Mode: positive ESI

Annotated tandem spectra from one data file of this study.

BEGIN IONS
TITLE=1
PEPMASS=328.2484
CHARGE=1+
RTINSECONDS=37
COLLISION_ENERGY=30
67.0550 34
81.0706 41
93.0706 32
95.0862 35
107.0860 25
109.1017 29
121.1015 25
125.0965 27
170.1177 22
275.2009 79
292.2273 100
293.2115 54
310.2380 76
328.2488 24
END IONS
The ion is C18H34NO4+. (p = 1.00).
Assigned peaks: 67.0550 C5H7+; 81.0706 C6H9+; 93.0706 C7H9+; 95.0862 C7H11+; 107.0860 C8H11+; 109.1017 C8H13+; 121.1015 C9H13+; 125.0965 C8H13O+; 170.1177 C9H16NO2+ (C9H18O2 lost); 275.2009 C18H27O2+ (2 H2O + NH3 lost); 292.2273 C18H30NO2+ (2 H2O lost); 293.2115 C18H29O3+ (H2O + NH3 lost); 310.2380 C18H32NO3+ (H2O lost); 328.2488 precursor

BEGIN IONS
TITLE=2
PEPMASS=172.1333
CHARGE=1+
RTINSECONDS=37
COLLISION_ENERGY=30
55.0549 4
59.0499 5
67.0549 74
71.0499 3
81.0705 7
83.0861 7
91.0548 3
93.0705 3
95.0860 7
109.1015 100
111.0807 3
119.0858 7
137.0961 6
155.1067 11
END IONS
The ion is C9H18NO2+. (p = 1.00).
Assigned peaks: 55.0549 C4H7+ (C5H11NO2 lost); 59.0499 C3H7O+ (C6H11NO lost); 67.0549 C5H7+ (C4H11NO2 lost); 81.0705 C6H9+ (C3H9NO2 lost); 83.0861 C6H11+ (C3H7NO2 lost); 95.0860 C7H11+ (C2H7NO2 lost); 109.1015 C8H13+ (CH5NO2 lost); 119.0858 C9H11+ (2 H2O + NH3 lost); 137.0961 C9H13O+ (H2O + NH3 lost); 155.1067 C9H15O2+ (NH3 lost)

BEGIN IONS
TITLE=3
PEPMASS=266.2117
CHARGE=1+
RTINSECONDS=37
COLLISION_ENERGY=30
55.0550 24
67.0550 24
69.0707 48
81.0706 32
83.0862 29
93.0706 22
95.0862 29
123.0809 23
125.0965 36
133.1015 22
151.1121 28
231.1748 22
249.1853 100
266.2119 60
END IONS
The ion is C16H28NO2+. (p = 0.95).
Assigned peaks: 55.0550 C4H7+; 67.0550 C5H7+ (C11H21NO2 lost); 69.0707 C5H9+ (C11H19NO2 lost); 81.0706 C6H9+ (C10H19NO2 lost); 83.0862 C6H11+ (C10H17NO2 lost); 93.0706 C7H9+ (C9H19NO2 lost); 95.0862 C7H11+ (C9H17NO2 lost); 123.0809 C8H11O+ (C8H17NO lost); 125.0965 C8H13O+ (C8H15NO lost); 133.1015 C10H13+ (C6H15NO2 lost); 151.1121 C10H15O+ (C6H13NO lost); 231.1748 C16H23O+ (H2O + NH3 lost); 249.1853 C16H25O2+ (NH3 lost); 266.2119 precursor

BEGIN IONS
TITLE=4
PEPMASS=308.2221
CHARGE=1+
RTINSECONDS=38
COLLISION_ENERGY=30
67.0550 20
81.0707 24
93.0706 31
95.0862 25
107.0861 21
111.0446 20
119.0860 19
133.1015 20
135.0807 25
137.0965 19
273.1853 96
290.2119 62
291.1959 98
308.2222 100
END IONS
The ion is C18H30NO3+. (p = 0.99).
Assigned peaks: 67.0550 C5H7+; 81.0707 C6H9+; 93.0706 C7H9+; 95.0862 C7H11+; 107.0861 C8H11+; 111.0446 C6H7O2+ (C12H23NO lost); 119.0860 C9H11+ (C9H19NO3 lost); 133.1015 C10H13+ (C8H17NO3 lost); 135.0807 C9H11O+ (C9H19NO2 lost); 137.0965 C9H13O+ (C9H17NO2 lost); 273.1853 C18H25O2+ (H2O + NH3 lost); 290.2119 C18H28NO2+ (H2O lost); 291.1959 C18H27O3+ (NH3 lost); 308.2222 precursor

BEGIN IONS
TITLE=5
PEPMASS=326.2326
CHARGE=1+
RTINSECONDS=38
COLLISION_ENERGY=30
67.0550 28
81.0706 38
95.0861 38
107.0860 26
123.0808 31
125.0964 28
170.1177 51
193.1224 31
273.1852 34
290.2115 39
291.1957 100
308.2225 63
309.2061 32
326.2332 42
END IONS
The ion is C18H32NO4+. (p = 1.00).
Assigned peaks: 67.0550 C5H7+; 81.0706 C6H9+; 95.0861 C7H11+; 107.0860 C8H11+; 123.0808 C8H11O+; 125.0964 C8H13O+; 170.1177 C9H16NO2+ (C9H16O2 lost); 193.1224 C12H17O2+ (C6H15NO2 lost); 273.1852 C18H25O2+ (2 H2O + NH3 lost); 290.2115 C18H28NO2+ (2 H2O lost); 291.1957 C18H27O3+ (H2O + NH3 lost); 308.2225 C18H30NO3+ (H2O lost); 309.2061 C18H29O4+ (NH3 lost); 326.2332 precursor

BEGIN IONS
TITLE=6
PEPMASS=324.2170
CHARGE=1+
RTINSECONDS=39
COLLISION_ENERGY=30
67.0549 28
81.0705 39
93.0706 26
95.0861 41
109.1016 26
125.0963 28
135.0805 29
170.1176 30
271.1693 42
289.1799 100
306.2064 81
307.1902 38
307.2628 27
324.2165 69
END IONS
The ion is C18H30NO4+. (p = 0.98).
Assigned peaks: 67.0549 C5H7+; 81.0705 C6H9+; 93.0706 C7H9+; 95.0861 C7H11+; 109.1016 C8H13+; 125.0963 C8H13O+ (C10H17NO3 lost); 135.0805 C9H11O+ (C9H19NO3 lost); 170.1176 C9H16NO2+ (C9H14O2 lost); 271.1693 C18H23O2+ (2 H2O + NH3 lost); 289.1799 C18H25O3+ (H2O + NH3 lost); 306.2064 C18H28NO3+ (H2O lost); 307.1902 C18H27O4+ (NH3 lost); 324.2165 precursor

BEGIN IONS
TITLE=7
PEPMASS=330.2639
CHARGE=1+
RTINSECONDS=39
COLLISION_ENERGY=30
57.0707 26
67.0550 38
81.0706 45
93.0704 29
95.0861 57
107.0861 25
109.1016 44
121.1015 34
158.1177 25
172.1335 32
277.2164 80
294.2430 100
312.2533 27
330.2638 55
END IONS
Ion C18H36NO4+, likely [M+H]+ of C18H35NO4; structure open. (p = 0.71).
Assigned peaks: 57.0707 C4H9+; 67.0550 C5H7+; 81.0706 C6H9+; 93.0704 C7H9+; 95.0861 C7H11+; 107.0861 C8H11+; 109.1016 C8H13+; 121.1015 C9H13+; 158.1177 C8H16NO2+ (C10H20O2 lost); 172.1335 C9H18NO2+ (C9H18O2 lost); 277.2164 C18H29O2+ (2 H2O + NH3 lost); 294.2430 C18H32NO2+ (2 H2O lost); 312.2533 C18H34NO3+ (H2O lost); 330.2638 precursor

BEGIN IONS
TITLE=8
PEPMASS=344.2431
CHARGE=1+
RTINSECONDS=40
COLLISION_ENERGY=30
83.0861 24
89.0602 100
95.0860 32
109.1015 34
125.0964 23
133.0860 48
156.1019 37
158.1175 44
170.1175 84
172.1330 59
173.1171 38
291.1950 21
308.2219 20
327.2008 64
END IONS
The ion is C18H34NO5+. (p = 0.99).
Assigned peaks: 83.0861 C6H11+; 95.0860 C7H11+; 109.1015 C8H13+; 125.0964 C8H13O+; 156.1019 C8H14NO2+ (C10H20O3 lost); 158.1175 C8H16NO2+ (C10H18O3 lost); 170.1175 C9H16NO2+ (C9H18O3 lost); 172.1330 C9H18NO2+ (C9H16O3 lost); 173.1171 C9H17O3+ (C9H17NO2 lost); 308.2219 C18H30NO3+ (2 H2O lost)

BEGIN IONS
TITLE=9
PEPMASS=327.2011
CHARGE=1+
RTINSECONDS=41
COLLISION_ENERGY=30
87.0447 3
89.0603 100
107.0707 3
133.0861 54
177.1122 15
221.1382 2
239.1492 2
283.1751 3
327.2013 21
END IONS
The ion is C14H31O8+. (p = 1.00).
Assigned peaks: 89.0603 C4H9O2+; 133.0861 C6H13O3+ (C8H18O5 lost); 177.1122 C8H17O4+ (C6H14O4 lost); 327.2013 precursor

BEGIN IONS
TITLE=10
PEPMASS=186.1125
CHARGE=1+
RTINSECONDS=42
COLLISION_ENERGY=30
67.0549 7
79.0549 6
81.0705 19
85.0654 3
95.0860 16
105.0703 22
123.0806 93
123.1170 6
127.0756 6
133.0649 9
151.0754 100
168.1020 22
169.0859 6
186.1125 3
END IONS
The ion is C9H16NO3+. (p = 1.00).
Assigned peaks: 67.0549 C5H7+ (C4H9NO3 lost); 79.0549 C6H7+ (C3H9NO3 lost); 81.0705 C6H9+ (C3H7NO3 lost); 95.0860 C7H11+ (C2H5NO3 lost); 105.0703 C8H9+ (CH7NO3 lost); 123.0806 C8H11O+ (CH5NO2 lost); 127.0756 C7H11O2+ (C2H5NO lost); 133.0649 C9H9O+ (2 H2O + NH3 lost); 151.0754 C9H11O2+ (H2O + NH3 lost); 168.1020 C9H14NO2+ (H2O lost); 169.0859 C9H13O3+ (NH3 lost); 186.1125 precursor

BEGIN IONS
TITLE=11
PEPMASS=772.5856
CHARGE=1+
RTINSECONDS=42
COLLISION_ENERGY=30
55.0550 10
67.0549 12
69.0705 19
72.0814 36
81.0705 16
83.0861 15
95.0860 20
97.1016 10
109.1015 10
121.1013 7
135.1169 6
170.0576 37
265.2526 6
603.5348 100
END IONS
Ion C43H83NO8P+, likely [M+H]+ of C43H82NO8P; structure open. (p = 0.94).
Possible structures for C43H82NO8P [M+H]+ (probability): 0.12 CCCCCCCCC=CCCCCCCCC(=O)OCC(COP(=O)(O)OCCN(C)C)OC(=O)CCCCCCCC=CCCCCCCCC; 0.88 none of these
Assigned peaks: 55.0550 C4H7+; 67.0549 C5H7+; 69.0705 C5H9+; 72.0814 C4H10N+; 81.0705 C6H9+; 83.0861 C6H11+; 95.0860 C7H11+; 97.1016 C7H13+; 109.1015 C8H13+; 121.1013 C9H13+; 135.1169 C10H15+; 170.0576 C4H13NO4P+; 265.2526 C18H33O+; 603.5348 C39H71O4+ (C4H12NO4P lost)

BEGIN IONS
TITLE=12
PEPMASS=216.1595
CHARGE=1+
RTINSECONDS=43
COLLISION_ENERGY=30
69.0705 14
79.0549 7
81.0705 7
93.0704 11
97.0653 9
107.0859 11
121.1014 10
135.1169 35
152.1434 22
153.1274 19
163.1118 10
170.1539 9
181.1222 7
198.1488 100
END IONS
Level 3: related to the [M+H]+ ion of a known compound, CCCC(C)CC(CN)CC(=O)O, with +CO (+27.9949 Da). 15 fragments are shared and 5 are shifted. Formula C11H21NO3, [M+H]+. The link is tentative.
Assigned peaks: 69.0705 C5H9+ (C6H13NO3 lost); 79.0549 C6H7+ (C5H15NO3 lost); 81.0705 C6H9+ (C5H13NO3 lost); 93.0704 C7H9+ (C4H13NO3 lost); 97.0653 C6H9O+ (C5H13NO2 lost); 107.0859 C8H11+ (C3H11NO3 lost); 135.1169 C10H15+ (CH7NO3 lost); 152.1434 C10H18N+ (CH2O2 + H2O lost); 153.1274 C10H17O+ (CH5NO2 lost); 163.1118 C11H15O+ (2 H2O + NH3 lost); 170.1539 C10H20NO+ (CH2O2 lost); 181.1222 C11H17O2+ (H2O + NH3 lost); 198.1488 C11H20NO2+ (H2O lost)

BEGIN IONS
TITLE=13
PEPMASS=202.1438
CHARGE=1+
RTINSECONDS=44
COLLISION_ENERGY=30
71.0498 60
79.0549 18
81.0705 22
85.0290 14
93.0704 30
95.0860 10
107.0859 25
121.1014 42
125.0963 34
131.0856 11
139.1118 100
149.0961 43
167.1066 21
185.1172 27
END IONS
Ion C10H20NO3+, likely [M+NH4]+ of C10H16O3; structure open. (p = 0.97).
Assigned peaks: 71.0498 C4H7O+ (C6H13NO2 lost); 79.0549 C6H7+ (C4H13NO3 lost); 81.0705 C6H9+ (C4H11NO3 lost); 85.0290 C4H5O2+ (C6H15NO lost); 93.0704 C7H9+ (C3H11NO3 lost); 95.0860 C7H11+ (C3H9NO3 lost); 107.0859 C8H11+ (C2H9NO3 lost); 121.1014 C9H13+ (CH7NO3 lost); 125.0963 C8H13O+ (C2H7NO2 lost); 131.0856 C10H11+ (H9NO3 lost); 139.1118 C9H15O+ (CH5NO2 lost); 149.0961 C10H13O+ (2 H2O + NH3 lost); 167.1066 C10H15O2+ (H2O + NH3 lost); 185.1172 C10H17O3+ (NH3 lost)

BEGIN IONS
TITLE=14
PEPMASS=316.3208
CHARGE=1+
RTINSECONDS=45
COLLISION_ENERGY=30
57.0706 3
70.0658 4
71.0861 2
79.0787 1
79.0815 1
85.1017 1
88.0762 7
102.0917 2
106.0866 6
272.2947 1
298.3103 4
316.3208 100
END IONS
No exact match. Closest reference: Lauryldiethanolamine, CCCCCCCCCCCCN(CCO)CCO ([M+H]+ 274.2741), shifted by +42.0470 (+C3H6). 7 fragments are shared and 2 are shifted. That gives C19H41NO2 ([M+H]+). Most simply C3H6 more (longer chain), position undetermined. The formula is firmer than the structure.
Assigned peaks: 57.0706 C4H9+; 70.0658 C4H8N+; 71.0861 C5H11+; 85.1017 C6H13+; 88.0762 C4H10NO+; 102.0917 C5H12NO+; 106.0866 C4H12NO2+; 272.2947 C17H38NO+ (C2H4O lost); 298.3103 C19H40NO+ (H2O lost); 316.3208 precursor

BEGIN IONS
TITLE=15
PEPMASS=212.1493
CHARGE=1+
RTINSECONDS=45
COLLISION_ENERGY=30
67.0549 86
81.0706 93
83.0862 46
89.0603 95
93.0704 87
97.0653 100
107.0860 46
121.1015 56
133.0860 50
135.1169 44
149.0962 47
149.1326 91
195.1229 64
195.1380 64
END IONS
The ion is C8H22NO5+. (p = 0.93).
Assigned peaks: 67.0549 C5H7+ (C3H15NO5 lost); 81.0706 C6H9+ (C2H13NO5 lost); 83.0862 C6H11+ (C2H11NO5 lost); 89.0603 C4H9O2+ (C4H13NO3 lost); 93.0704 C7H9+ (CH13NO5 lost); 97.0653 C6H9O+ (C2H13NO4 lost); 133.0860 C6H13O3+ (C2H9NO2 lost); 195.1229 C8H19O5+ (NH3 lost)

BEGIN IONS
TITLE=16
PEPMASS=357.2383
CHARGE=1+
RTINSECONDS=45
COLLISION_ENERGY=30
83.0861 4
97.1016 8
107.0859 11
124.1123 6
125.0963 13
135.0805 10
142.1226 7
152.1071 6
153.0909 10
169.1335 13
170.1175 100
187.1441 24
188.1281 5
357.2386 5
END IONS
Ion C18H33N2O5+, likely [M+H]+ of C18H32N2O5; structure open. (p = 0.93).
Possible structures for C18H32N2O5 [M+H]+ (probability): 0.19 NC(=O)CCCCCCCC(=O)NC(=O)CCCCCCCC(=O)O (in silico); 0.81 none of these
Assigned peaks: 97.1016 C7H13+; 107.0859 C8H11+; 124.1123 C8H14N+; 125.0963 C8H13O+; 135.0805 C9H11O+; 142.1226 C8H16NO+; 152.1071 C9H14NO+; 153.0909 C9H13O2+; 169.1335 C9H17N2O+ (C9H16O4 lost); 170.1175 C9H16NO2+ (C9H17NO3 lost); 187.1441 C9H19N2O2+ (C9H14O3 lost); 188.1281 C9H18NO3+ (C9H15NO2 lost); 357.2386 precursor

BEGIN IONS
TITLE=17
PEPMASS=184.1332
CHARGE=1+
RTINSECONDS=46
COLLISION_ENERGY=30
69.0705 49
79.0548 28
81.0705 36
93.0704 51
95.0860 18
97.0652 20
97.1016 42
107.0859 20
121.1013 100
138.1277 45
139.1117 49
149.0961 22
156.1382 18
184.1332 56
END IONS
The ion is C10H18NO2+. (p = 1.00).
Assigned peaks: 69.0705 C5H9+ (C5H9NO2 lost); 79.0548 C6H7+ (C4H11NO2 lost); 81.0705 C6H9+ (C4H9NO2 lost); 93.0704 C7H9+ (C3H9NO2 lost); 95.0860 C7H11+ (C3H7NO2 lost); 97.0652 C6H9O+ (C4H9NO lost); 97.1016 C7H13+ (C3H5NO2 lost); 107.0859 C8H11+ (C2H7NO2 lost); 121.1013 C9H13+ (CH5NO2 lost); 138.1277 C9H16N+ (CH2O2 lost); 139.1117 C9H15O+ (CH3NO lost); 149.0961 C10H13O+ (H2O + NH3 lost); 156.1382 C9H18NO+ (CO lost); 184.1332 precursor

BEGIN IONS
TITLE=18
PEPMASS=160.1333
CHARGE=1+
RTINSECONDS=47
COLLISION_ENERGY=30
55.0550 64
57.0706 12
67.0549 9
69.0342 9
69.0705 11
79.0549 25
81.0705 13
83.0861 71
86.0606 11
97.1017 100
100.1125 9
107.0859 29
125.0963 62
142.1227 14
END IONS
The ion is C8H18NO2+. (p = 1.00).
Assigned peaks: 55.0550 C4H7+ (C4H11NO2 lost); 57.0706 C4H9+ (C4H9NO2 lost); 67.0549 C5H7+ (C3H11NO2 lost); 69.0342 C4H5O+ (C4H13NO lost); 69.0705 C5H9+ (C3H9NO2 lost); 79.0549 C6H7+ (C2H11NO2 lost); 81.0705 C6H9+ (C2H9NO2 lost); 83.0861 C6H11+ (C2H7NO2 lost); 86.0606 C4H8NO+ (C4H10O lost); 97.1017 C7H13+ (CH5NO2 lost); 100.1125 C6H14N+ (C2H4O2 lost); 107.0859 C8H11+ (2 H2O + NH3 lost); 125.0963 C8H13O+ (H2O + NH3 lost); 142.1227 C8H16NO+ (H2O lost)

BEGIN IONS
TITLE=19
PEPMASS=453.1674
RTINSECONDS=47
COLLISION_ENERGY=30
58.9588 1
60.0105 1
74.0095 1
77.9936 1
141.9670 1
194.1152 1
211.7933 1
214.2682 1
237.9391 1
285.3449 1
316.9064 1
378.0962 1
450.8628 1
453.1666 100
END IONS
No confident match or formula.

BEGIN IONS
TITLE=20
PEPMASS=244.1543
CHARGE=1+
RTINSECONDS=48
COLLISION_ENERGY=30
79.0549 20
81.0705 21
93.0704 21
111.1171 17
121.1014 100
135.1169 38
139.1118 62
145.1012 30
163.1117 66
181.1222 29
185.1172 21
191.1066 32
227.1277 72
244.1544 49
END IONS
The ion is C12H22NO4+. (p = 0.99).
Assigned peaks: 79.0549 C6H7+ (C6H15NO4 lost); 81.0705 C6H9+ (C6H13NO4 lost); 93.0704 C7H9+ (C5H13NO4 lost); 111.1171 C8H15+ (C4H7NO4 lost); 121.1014 C9H13+ (C3H9NO4 lost); 135.1169 C10H15+ (C2H7NO4 lost); 139.1118 C9H15O+ (C3H7NO3 lost); 145.1012 C11H13+ (CH9NO4 lost); 163.1117 C11H15O+ (CH7NO3 lost); 181.1222 C11H17O2+ (CH5NO2 lost); 185.1172 C10H17O3+ (C2H5NO lost); 191.1066 C12H15O2+ (2 H2O + NH3 lost); 227.1277 C12H19O4+ (NH3 lost); 244.1544 precursor

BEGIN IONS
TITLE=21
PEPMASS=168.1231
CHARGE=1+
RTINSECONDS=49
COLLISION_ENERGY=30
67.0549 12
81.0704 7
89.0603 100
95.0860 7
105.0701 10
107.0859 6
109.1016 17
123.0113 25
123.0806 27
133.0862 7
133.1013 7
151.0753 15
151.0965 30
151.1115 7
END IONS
Ion C6H18NO4+, likely [M+NH4]+ of C6H14O4; structure open. (p = 0.98).
Possible structures for C6H14O4 [M+NH4]+ (probability): 0.46 Triethylene glycol, OCCOCCOCCO; 0.54 none of these
Assigned peaks: 67.0549 C5H7+ (CH11NO4 lost); 89.0603 C4H9O2+ (C2H9NO2 lost); 133.0862 C6H13O3+ (H2O + NH3 lost); 151.0965 C6H15O4+ (NH3 lost)

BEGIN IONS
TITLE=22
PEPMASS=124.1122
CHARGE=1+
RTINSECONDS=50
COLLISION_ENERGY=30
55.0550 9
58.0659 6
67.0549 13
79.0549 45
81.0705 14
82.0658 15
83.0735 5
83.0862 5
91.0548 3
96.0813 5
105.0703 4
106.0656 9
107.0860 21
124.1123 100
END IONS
The ion is C8H14N+. (p = 0.95).
Assigned peaks: 55.0550 C4H7+ (C4H7N lost); 58.0659 C3H8N+ (C5H6 lost); 67.0549 C5H7+ (C3H7N lost); 79.0549 C6H7+ (C2H7N lost); 81.0705 C6H9+ (C2H5N lost); 82.0658 C5H8N+ (C3H6 lost); 83.0862 C6H11+ (C2H3N lost); 96.0813 C6H10N+ (C2H4 lost); 107.0860 C8H11+ (NH3 lost); 124.1123 precursor

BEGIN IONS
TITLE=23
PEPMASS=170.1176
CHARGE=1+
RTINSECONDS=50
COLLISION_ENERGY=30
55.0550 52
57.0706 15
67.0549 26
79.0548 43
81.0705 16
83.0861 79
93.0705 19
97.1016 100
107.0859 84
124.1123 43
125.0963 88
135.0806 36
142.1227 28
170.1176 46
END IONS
The ion is C9H16NO2+. (p = 1.00).
Assigned peaks: 55.0550 C4H7+ (C5H9NO2 lost); 57.0706 C4H9+ (C5H7NO2 lost); 67.0549 C5H7+ (C4H9NO2 lost); 79.0548 C6H7+ (C3H9NO2 lost); 81.0705 C6H9+ (C3H7NO2 lost); 83.0861 C6H11+ (C3H5NO2 lost); 93.0705 C7H9+ (C2H7NO2 lost); 97.1016 C7H13+ (C2H3NO2 lost); 107.0859 C8H11+ (CH5NO2 lost); 124.1123 C8H14N+ (CH2O2 lost); 125.0963 C8H13O+ (CH3NO lost); 135.0806 C9H11O+ (H2O + NH3 lost); 142.1227 C8H16NO+ (CO lost); 170.1176 precursor

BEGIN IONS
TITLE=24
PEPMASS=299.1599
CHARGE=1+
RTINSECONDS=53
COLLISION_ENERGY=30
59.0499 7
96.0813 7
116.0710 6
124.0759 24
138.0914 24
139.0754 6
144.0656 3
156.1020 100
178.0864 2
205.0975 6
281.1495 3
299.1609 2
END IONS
The ion is C14H23N2O5+. Likely class: Carboxylic acids and derivatives. (p = 0.99).
Assigned peaks: 59.0499 C3H7O+; 96.0813 C6H10N+; 116.0710 C5H10NO2+ (C9H13NO3 lost); 124.0759 C7H10NO+ (C7H13NO4 lost); 138.0914 C8H12NO+ (C6H11NO4 lost); 139.0754 C8H11O2+ (C6H12N2O3 lost); 156.1020 C8H14NO2+ (C6H9NO3 lost); 205.0975 C11H13N2O2+ (C3H10O3 lost); 299.1609 precursor

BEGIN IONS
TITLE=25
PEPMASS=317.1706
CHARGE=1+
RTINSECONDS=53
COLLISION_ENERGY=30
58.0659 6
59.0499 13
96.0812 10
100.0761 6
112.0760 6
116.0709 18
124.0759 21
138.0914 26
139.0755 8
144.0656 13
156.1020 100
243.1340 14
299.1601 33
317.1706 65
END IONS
The ion is C14H25N2O6+. (p = 0.99).
Assigned peaks: 58.0659 C3H8N+; 59.0499 C3H7O+; 96.0812 C6H10N+; 100.0761 C5H10NO+; 112.0760 C6H10NO+; 116.0709 C5H10NO2+; 124.0759 C7H10NO+ (C7H15NO5 lost); 138.0914 C8H12NO+ (C6H13NO5 lost); 139.0755 C8H11O2+ (C6H14N2O4 lost); 144.0656 C6H10NO3+ (C8H15NO3 lost); 156.1020 C8H14NO2+ (C6H11NO4 lost); 243.1340 C11H19N2O4+ (C3H6O2 lost); 299.1601 C14H23N2O5+ (H2O lost); 317.1706 precursor

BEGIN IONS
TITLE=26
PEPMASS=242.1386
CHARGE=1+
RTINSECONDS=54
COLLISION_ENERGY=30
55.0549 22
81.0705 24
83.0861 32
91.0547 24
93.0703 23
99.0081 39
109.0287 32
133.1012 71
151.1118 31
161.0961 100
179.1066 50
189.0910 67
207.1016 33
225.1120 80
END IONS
The ion is C12H20NO4+. (p = 0.99).
Assigned peaks: 55.0549 C4H7+ (C8H13NO4 lost); 81.0705 C6H9+ (C6H11NO4 lost); 83.0861 C6H11+ (C6H9NO4 lost); 91.0547 C7H7+ (C5H13NO4 lost); 93.0703 C7H9+ (C5H11NO4 lost); 99.0081 C4H3O3+ (C8H17NO lost); 109.0287 C6H5O2+ (C6H15NO2 lost); 133.1012 C10H13+ (C2H7NO4 lost); 151.1118 C10H15O+ (C2H5NO3 lost); 161.0961 C11H13O+ (CH7NO3 lost); 179.1066 C11H15O2+ (CH5NO2 lost); 189.0910 C12H13O2+ (2 H2O + NH3 lost); 207.1016 C12H15O3+ (H2O + NH3 lost); 225.1120 C12H17O4+ (NH3 lost)

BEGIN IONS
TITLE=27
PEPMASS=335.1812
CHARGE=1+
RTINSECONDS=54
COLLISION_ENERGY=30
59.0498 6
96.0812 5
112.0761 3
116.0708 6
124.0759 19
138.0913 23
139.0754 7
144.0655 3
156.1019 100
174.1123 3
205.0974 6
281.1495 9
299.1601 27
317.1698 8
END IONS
Best ion formula, uncertain: C14H27N2O7+. (p = 0.71).
Assigned peaks: 59.0498 C3H7O+; 96.0812 C6H10N+; 116.0708 C5H10NO2+; 124.0759 C7H10NO+; 138.0913 C8H12NO+ (C6H15NO6 lost); 139.0754 C8H11O2+ (C6H16N2O5 lost); 156.1019 C8H14NO2+ (C6H13NO5 lost); 205.0974 C11H13N2O2+ (C3H14O5 lost); 281.1495 C14H21N2O4+ (3 H2O lost); 299.1601 C14H23N2O5+ (2 H2O lost)

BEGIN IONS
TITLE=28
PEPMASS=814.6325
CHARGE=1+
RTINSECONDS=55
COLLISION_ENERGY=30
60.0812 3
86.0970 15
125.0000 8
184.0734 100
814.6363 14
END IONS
Fragments are those of a phosphatidylcholine. Mass fits PC 38:2, C46H88NO8P, as [M+H]+.
Assigned peaks: 86.0970 C5H12N+; 125.0000 C2H6O4P+; 184.0734 C5H15NO4P+; 814.6363 precursor

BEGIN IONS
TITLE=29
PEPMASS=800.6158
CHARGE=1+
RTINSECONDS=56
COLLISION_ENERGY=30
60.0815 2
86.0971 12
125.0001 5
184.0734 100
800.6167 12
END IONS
Ion C45H87NO8P+, likely [M+H]+ of C45H86NO8P; structure open. Likely class: Glycerophospholipids. (p = 0.98).
Assigned peaks: 86.0971 C5H12N+; 125.0001 C2H6O4P+; 184.0734 C5H15NO4P+; 800.6167 precursor

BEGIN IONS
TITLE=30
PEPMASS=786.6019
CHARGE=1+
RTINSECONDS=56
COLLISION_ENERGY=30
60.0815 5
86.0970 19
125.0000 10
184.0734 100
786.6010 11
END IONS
Lipid: PC 36:2 (C44H84NO8P, [M+H]+).
Assigned peaks: 60.0815 C3H10N+; 86.0970 C5H12N+; 125.0000 C2H6O4P+; 184.0734 C5H15NO4P+; 786.6010 precursor

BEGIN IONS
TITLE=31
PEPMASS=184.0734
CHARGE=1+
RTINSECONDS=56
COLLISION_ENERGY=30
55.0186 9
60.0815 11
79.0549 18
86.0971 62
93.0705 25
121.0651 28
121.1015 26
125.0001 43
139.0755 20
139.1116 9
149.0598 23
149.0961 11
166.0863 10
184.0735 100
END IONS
The ion is C5H15NO4P+. Possibly formed in the source. (p = 0.96).
Assigned peaks: 55.0186 C3H3O+ (C2H12NO3P lost); 60.0815 C3H10N+ (C2H5O4P lost); 86.0971 C5H12N+ (H3PO4 lost); 125.0001 C2H6O4P+ (C3H9N lost); 184.0735 precursor

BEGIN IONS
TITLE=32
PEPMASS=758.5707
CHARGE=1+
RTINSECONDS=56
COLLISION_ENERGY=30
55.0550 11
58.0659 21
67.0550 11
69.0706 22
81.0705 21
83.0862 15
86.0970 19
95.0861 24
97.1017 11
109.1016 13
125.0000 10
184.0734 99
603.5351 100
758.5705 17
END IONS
Level 3: PC 34:2 | C42H80NO8P | [M+H]+.
Assigned peaks: 55.0550 C4H7+; 58.0659 C3H8N+; 67.0550 C5H7+; 69.0706 C5H9+; 81.0705 C6H9+; 83.0862 C6H11+; 86.0970 C5H12N+; 95.0861 C7H11+; 97.1017 C7H13+; 109.1016 C8H13+; 125.0000 C2H6O4P+; 184.0734 C5H15NO4P+; 603.5351 C39H71O4+ (C3H10NO4P lost); 758.5705 precursor

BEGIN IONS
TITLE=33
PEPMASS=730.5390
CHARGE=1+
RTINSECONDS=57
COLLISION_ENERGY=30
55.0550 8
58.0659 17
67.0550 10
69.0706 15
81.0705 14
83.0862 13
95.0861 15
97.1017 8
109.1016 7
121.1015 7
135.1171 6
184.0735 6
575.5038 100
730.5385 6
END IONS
Ion C40H77NO8P+, likely [M+H]+ of C40H76NO8P; structure open. Likely class: Glycerophospholipids. (p = 0.99).
Possible structures for C40H76NO8P [M+H]+ (probability): 0.17 PE-NMe(18:1(11Z)/16:1(9Z)), CCCCCCC=CCCCCCCCCCC(=O)OCC(COP(=O)(O)OCCNC)OC(=O)CCCCCCCC=CCCCCCC; 0.15 PE-NMe(16:1(9Z)/18:1(9Z)), CCCCCCC=CCCCCCCCC(=O)OCC(COP(=O)(O)OCCNC)OC(=O)CCCCCCCC=CCCCCCCCC; 0.68 none of these
Assigned peaks: 55.0550 C4H7+; 58.0659 C3H8N+; 67.0550 C5H7+; 69.0706 C5H9+; 81.0705 C6H9+; 83.0862 C6H11+; 95.0861 C7H11+; 97.1017 C7H13+; 109.1016 C8H13+; 121.1015 C9H13+; 135.1171 C10H15+; 184.0735 C5H15NO4P+; 575.5038 C37H67O4+ (C3H10NO4P lost); 730.5385 precursor
